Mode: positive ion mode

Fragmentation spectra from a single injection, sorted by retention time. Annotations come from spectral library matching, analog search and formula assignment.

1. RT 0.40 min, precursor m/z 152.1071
	89.060 : 7
	93.070 : 3
	110.035 : 15
	121.065 : 100 "C8H9O+ (CH5N lost)"
	122.068 : 9
	128.046 : 5
	130.982 : 3
	152.107 : 5 "precursor"
Annotation?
Composition C9H14NO+; not identified further. (p = 1.00)

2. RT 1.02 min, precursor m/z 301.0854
	70.065 : 23 "C4H8N+"
	72.081 : 27 "C4H10N+"
	84.081 : 10 "C5H10N+"
	86.097 : 100 "C5H12N+"
	89.060 : 10 "C4H9O2+"
	98.060 : 7 "C5H8NO+"
	116.071 : 86 "C5H10NO2+"
	117.074 : 6
	129.103 : 15 "C6H13N2O+"
	130.087 : 6 "C6H12NO2+"
	136.062 : 18
	138.038 : 17 "C7H8NS+"
	157.133 : 7
	159.113 : 12
	184.043 : 69 "C8H10NO2S+"
	185.165 : 18
	186.039 : 8 "C7H8NO5+"
	187.108 : 11 "C8H15N2O3+"
	189.123 : 12
	195.059 : 6 "C9H11N2OS+"
	199.181 : 15
	211.108 : 11 "C10H15N2O3+ (C2H2O2S lost)"
	255.079 : 9 "C11H15N2O3S+ (CH2O2 lost)"
	269.113 : 8 "C12H17N2O5+ (S lost)"
	273.090 : 31 "C11H17N2O4S+ (CO lost)"
	283.075 : 14 "C12H15N2O4S+ (H2O lost)"
	283.129 : 11
	301.085 : 43 "precursor"
What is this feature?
Ion C12H17N2O5S+, likely [M+H]+ of C12H16N2O5S; structure open. (p = 0.91)

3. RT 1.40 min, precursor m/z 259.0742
	54.043 : 3
	54.923 : 3
	55.019 : 4
	57.915 : 3
	70.066 : 5 "C4H8N+"
	84.081 : 6 "C5H10N+"
	86.097 : 13 "C5H12N+"
	95.049 : 7 "C6H7O+"
	114.037 : 6 "C5H8NS+"
	137.060 : 5 "C8H9O2+"
	142.032 : 100 "C6H8NOS+"
	167.070 : 4 "C9H11O3+ (CH4N2OS lost)"
	170.027 : 13 "C7H8NO2S+ (C3H7NO2 lost)"
	184.061 : 9 "C8H10NO4+ (C2H5NS lost)"
	223.132 : 5
	241.064 : 35 "C10H13N2O3S+ (H2O lost)"
	259.075 : 9 "precursor"
What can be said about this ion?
Ion C10H15N2O4S+, likely [M+H]+ of C10H14N2O4S; structure open. Likely class: Carboxylic acids and derivatives. (p = 0.93)

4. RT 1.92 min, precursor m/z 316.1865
	60.045 : 4 "C2H6NO+"
	61.011 : 6
	70.065 : 13 "C4H8N+"
	72.081 : 47 "C4H10N+"
	84.044 : 3
	84.081 : 5 "C5H10N+"
	86.097 : 28 "C5H12N+"
	87.044 : 24 "C4H7O2+"
	116.071 : 100 "C5H10NO2+"
	117.074 : 6
	118.086 : 3
	128.107 : 3
	129.102 : 4 "C6H13N2O+"
	132.102 : 4 "C6H14NO2+"
	149.060 : 8 "C9H9O2+"
	152.045 : 3
	171.149 : 44 "C9H19N2O+"
	172.153 : 4
	173.129 : 84 "C8H17N2O2+"
	174.132 : 3
	175.097 : 4
	199.144 : 23 "C10H19N2O2+"
	199.181 : 4 "C11H23N2O+"
	200.050 : 6
	200.148 : 4
	201.124 : 22 "C9H17N2O3+"
	217.155 : 4
	232.740 : 3
What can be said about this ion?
Ion C14H26N3O5+, likely [M+H]+ of C14H25N3O5; structure open. (p = 0.96)

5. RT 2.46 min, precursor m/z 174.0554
	67.055 : 2
	86.096 : 18
	87.044 : 3
	95.086 : 5
	97.008 : 2
	97.065 : 4
	100.112 : 10
	106.992 : 6
	109.101 : 4
	111.081 : 3
	125.003 : 8
	128.050 : 5 "C9H6N+ (CH2O2 lost)"
	128.107 : 5
	128.144 : 3
	130.066 : 3
	132.045 : 5 "C8H6NO+ (C2H2O lost)"
	132.102 : 4
	146.060 : 100 "C9H8NO+ (CO lost)"
	147.064 : 11
	150.014 : 4
	156.102 : 3
	158.003 : 3
	174.055 : 2 "precursor"
What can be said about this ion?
Ion C10H8NO2+, likely [M+H]+ of C10H7NO2; structure open. (p = 0.94).
Structure candidates for C10H7NO2 [M+H]+, most likely first: 0.41 2-quinolinecarboxylic acid, O=C(O)c1ccc2ccccc2n1; 0.59 other

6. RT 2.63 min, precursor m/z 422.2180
	70.066 : 15
	72.081 : 14
	81.034 : 9 "C5H5O+"
	84.081 : 16
	86.097 : 33
	107.049 : 13 "C7H7O+"
	116.071 : 17
	120.081 : 9
	131.049 : 10 "C9H7O+"
	137.060 : 64 "C8H9O2+"
	147.044 : 19 "C9H7O2+"
	151.075 : 31 "C9H11O2+"
	161.060 : 40 "C10H9O2+"
	161.096 : 13 "C11H13O+"
	163.075 : 67 "C10H11O2+"
	165.091 : 18 "C10H13O2+"
	179.071 : 8 "C10H11O3+"
	181.086 : 33 "C10H13O3+"
	189.091 : 55 "C12H13O2+"
	207.102 : 100 "C12H15O3+"
	208.105 : 13
	219.101 : 13 "C13H15O3+"
	285.112 : 11
	287.128 : 18 "C17H19O4+"
	290.161 : 9 "C13H24NO6+"
	311.128 : 17 "C19H19O4+"
	313.144 : 17 "C19H21O4+"
	331.154 : 32 "C19H23O5+ (C3H9NO2 lost)"
Annotation?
Composition C22H32NO7+; not identified further. (p = 0.99)

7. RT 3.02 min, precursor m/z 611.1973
	69.034 : 4 "C4H5O+"
	70.065 : 6
	71.049 : 39 "C4H7O+"
	85.028 : 44 "C4H5O2+"
	86.097 : 5
	104.987 : 3
	122.123 : 3
	129.055 : 13 "C6H9O3+"
	146.060 : 7
	151.076 : 5 "C9H11O2+"
	153.018 : 11 "C7H5O4+"
	171.029 : 6 "C7H7O5+"
	177.055 : 14 "C10H9O3+"
	179.034 : 5 "C9H7O4+"
	180.102 : 5
	195.029 : 9 "C9H7O5+"
	209.835 : 3
	215.825 : 3
	219.029 : 4 "C11H7O5+"
	263.055 : 6 "C13H11O6+"
	280.043 : 3
	303.086 : 100 "C16H15O6+"
	304.090 : 9
	370.198 : 4
	425.697 : 4
Best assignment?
Tentative: Neohesperidin (C28H34O15, [M+H]+), COc1ccc(C2CC(=O)c3c(O)cc(OC4OC(CO)C(O)C(O)C4OC4OC(C)C(O)C(O)C4O)cc3O2)cc1O, or a close isomer. Alternative with the same formula: Hesperidin (COc1ccc(C2CC(=O)c3c(O)cc(OC4OC(COC5OC(C)C(O)C(O)C5O)C(O)C(O)C4O)cc3O2)cc1O). (Flavonoids)

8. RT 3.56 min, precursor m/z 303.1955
	69.070 : 9 "C5H9+"
	81.070 : 31 "C6H9+"
	90.977 : 25
	95.085 : 20 "C7H11+"
	97.065 : 15 "C6H9O+"
	105.070 : 7 "C8H9+"
	107.086 : 10 "C8H11+"
	109.101 : 7 "C8H13+"
	117.070 : 43 "C9H9+"
	119.086 : 7 "C9H11+"
	123.080 : 8 "C8H11O+"
	131.086 : 11 "C10H11+"
	143.086 : 18 "C11H11+"
	157.101 : 12 "C12H13+"
	159.117 : 27 "C12H15+"
	180.102 : 86
	197.133 : 10 "C15H17+"
	199.149 : 34 "C15H19+"
	211.148 : 9 "C16H19+ (C3H8O3 lost)"
	227.143 : 26 "C16H19O+ (C3H8O2 lost)"
	239.179 : 56 "C18H23+ (CH2O2 + H2O lost)"
	240.183 : 13
	245.154 : 10 "C16H21O2+ (C3H6O lost)"
	257.190 : 100 "C18H25O+ (CH2O2 lost)"
	258.194 : 19
	285.185 : 49 "C19H25O2+ (H2O lost)"
	286.189 : 10
	303.195 : 41 "precursor"
Identity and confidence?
Composition C19H27O3+; not identified further. (p = 1.00)

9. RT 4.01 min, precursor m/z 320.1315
	55.055 : 5 "C4H7+"
	64.978 : 4
	69.070 : 7 "C5H9+"
	81.070 : 6 "C6H9+"
	86.096 : 29 "C5H12N+"
	91.889 : 6
	97.065 : 4 "C6H9O+"
	99.044 : 4 "C5H7O2+"
	101.060 : 7 "C5H9O2+"
	107.086 : 6 "C8H11+"
	112.076 : 7 "C6H10NO+"
	131.050 : 4 "C9H7O+"
	135.044 : 5 "C8H7O2+"
	151.100 : 5
	152.108 : 6 "C9H14NO+"
	159.044 : 11 "C10H7O2+"
	165.091 : 4 "C10H13O2+"
	169.032 : 18 "C8H9O2S+"
	173.874 : 4
	187.039 : 42 "C11H7O3+"
	188.047 : 53 "C11H8O3+•"
	207.048 : 4 "C11H11O2S+"
	220.019 : 9
	220.206 : 11
	235.042 : 91 "C12H11O3S+ (C5H11N lost)"
	236.046 : 11
	317.109 : 4
	320.131 : 100 "precursor"
What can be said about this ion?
Ion C17H22NO3S+, likely [M+H]+ of C17H21NO3S; structure open. (p = 0.94)

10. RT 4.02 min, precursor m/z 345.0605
	137.024 : 1
	256.036 : 1
	302.042 : 1
	329.029 : 1
	330.037 : 39 "C16H10O8+•"
	331.040 : 8
	345.060 : 100 "precursor"
What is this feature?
Ion C17H13O8+, likely [M+H]+ of C17H12O8; structure open. Likely class: Flavonoids. (p = 0.96)

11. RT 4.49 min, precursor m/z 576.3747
	53.014 : 6
	59.050 : 9 "C3H7O+"
	62.963 : 6
	66.069 : 7
	69.070 : 13 "C5H9+"
	87.044 : 56 "C4H7O2+"
	89.060 : 11 "C4H9O2+"
	89.940 : 7
	103.039 : 100 "C4H7O3+"
	121.065 : 9 "C8H9O+"
	131.071 : 22 "C6H11O3+"
	133.065 : 7 "C9H9O+"
	134.069 : 7
	147.066 : 11 "C6H11O4+"
	147.081 : 18 "C10H11O+"
	161.096 : 17 "C11H13O+"
	165.091 : 9 "C10H13O2+"
	175.096 : 8 "C8H15O4+"
	175.112 : 9 "C12H15O+"
	200.013 : 7
	220.215 : 7
	289.217 : 10 "C19H29O2+"
	372.096 : 7
	477.448 : 8
Annotation?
Ion C29H54NO10+, likely [M+NH4]+ of C29H50O10; structure open. (p = 0.91)

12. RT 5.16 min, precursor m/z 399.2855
	57.070 : 5 "C4H9+"
	64.978 : 13
	69.070 : 4 "C5H9+"
	71.086 : 10 "C5H11+"
	96.055 : 4
	101.060 : 7 "C5H9O2+"
	111.044 : 11 "C6H7O2+"
	116.034 : 26 "C4H6NO3+"
	128.954 : 24
	129.055 : 9 "C6H9O3+"
	145.061 : 100 "C5H9N2O3+"
	146.064 : 7
	147.066 : 6
	244.799 : 5
	262.923 : 8
	317.146 : 4
	329.059 : 5
	381.275 : 11 "C21H37N2O4+ (H2O lost)"
	399.286 : 12 "precursor"
Annotation?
Tentative composition C21H39N2O5+. This ion alone may not settle the call. (p = 0.85)

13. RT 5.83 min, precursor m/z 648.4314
	57.070 : 12 "C4H9+"
	59.050 : 5
	71.086 : 22 "C5H11+"
	85.101 : 12 "C6H13+"
	87.044 : 51 "C4H7O2+"
	89.060 : 15 "C4H9O2+"
	91.889 : 4
	103.039 : 100 "C4H7O3+"
	103.076 : 4
	104.042 : 4
	121.065 : 13 "C8H9O+"
	121.086 : 3
	131.071 : 10 "C6H11O3+"
	133.086 : 14 "C6H13O3+"
	135.081 : 3 "C9H11O+"
	147.065 : 8 "C6H11O4+"
	147.081 : 5 "C10H11O+"
	149.096 : 3 "C10H13O+"
	163.111 : 3 "C11H15O+"
	165.091 : 4 "C10H13O2+"
	175.097 : 7 "C8H15O4+"
	191.092 : 3 "C8H15O5+"
	209.118 : 3 "C12H17O3+"
	219.123 : 3
	247.206 : 9 "C17H27O+"
	291.232 : 15 "C19H31O2+"
	292.235 : 3
	335.258 : 3 "C21H35O3+"
Which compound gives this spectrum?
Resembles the [M+NH4]+ spectrum of Nonoxynol-9 (CCCCCCCCCc1ccc(OCCOCCOCCOCCOCCOCCOCCOCCOCCO)cc1, m/z 634.4525); the precursor differs by +O -H2. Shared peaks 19, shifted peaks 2. Ion C33H62NO11+, neutral C33H58O11. The link is tentative.

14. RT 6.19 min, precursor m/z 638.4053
	81.070 : 3
	91.887 : 3
	91.889 : 5
	95.086 : 4
	107.086 : 6 "C8H11+"
	119.086 : 3
	133.101 : 4
	159.117 : 7 "C12H15+"
	173.133 : 3
	185.097 : 5 "C13H13O+"
	199.148 : 5 "C15H19+"
	209.133 : 4
	213.165 : 5 "C16H21+"
	227.143 : 4
	231.102 : 5 "C14H15O3+"
	245.153 : 4 "C16H21O2+"
	319.242 : 6 "C24H31+"
	320.245 : 6
	337.253 : 7 "C24H33O+"
	355.263 : 100 "C24H35O2+"
	356.267 : 26
	373.275 : 10 "C24H37O3+"
	387.127 : 3
	406.364 : 3
	441.462 : 3
	450.126 : 3
	526.102 : 3
	529.890 : 3
Identity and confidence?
Ion C38H56NO7+, likely [M+NH4]+ of C38H52O7; structure open. (p = 0.90).
Structure candidates for C38H52O7 [M+NH4]+, most likely first: 0.19 COc1ccc2cc(C(C)C(=O)OC3CCC4(C)C(C3)CC(O)C3C4CC(O)C4(C)C(C(C)CCC(=O)O)CCC34)ccc2c1 (in silico); 0.81 other
